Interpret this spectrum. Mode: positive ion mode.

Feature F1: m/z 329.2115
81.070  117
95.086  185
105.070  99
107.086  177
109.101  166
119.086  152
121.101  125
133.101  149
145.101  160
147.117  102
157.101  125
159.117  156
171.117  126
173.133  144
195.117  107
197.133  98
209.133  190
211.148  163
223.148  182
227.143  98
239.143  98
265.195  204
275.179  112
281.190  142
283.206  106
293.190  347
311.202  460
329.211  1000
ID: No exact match. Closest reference: 3-alpha-7-beta-12-keto, CC(CCC(=O)O)C1CCC2C3C(O)CC4CC(O)CCC4(C)C3CC(=O)C12C ([M+H-2H2O]+ 371.2581), shifted by -42.0470 (-C3H6). Ion formula C21H29O3+. The formula is firmer than the structure. Eluted at 5.7 min.
Peaks:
329.211 C21H29O3+ (precursor)
311.202 C21H27O2+
293.190 C21H25O+
283.206 C20H27O+
275.179 C21H23+
265.195 C20H25+
227.143 C16H19O+
223.148 C17H19+
211.148 C16H19+
209.133 C16H17+
197.133 C15H17+
195.117 C15H15+
173.133 C13H17+
171.117 C13H15+
159.117 C12H15+
157.101 C12H13+
147.117 C11H15+
145.101 C11H13+
133.101 C10H13+
119.086 C9H11+
107.086 C8H11+
105.070 C8H9+
95.086 C7H11+

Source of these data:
Source: Alternaria
Instrument: Q Exactive
Time: 3 weeks
Material: fungal culture extract
Method: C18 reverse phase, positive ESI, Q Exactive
Extract: ethyl acetate
Dataset: Chemical and Genetic Fungal Diversity
Keywords: LCMS, ALTERNARIA
Accession: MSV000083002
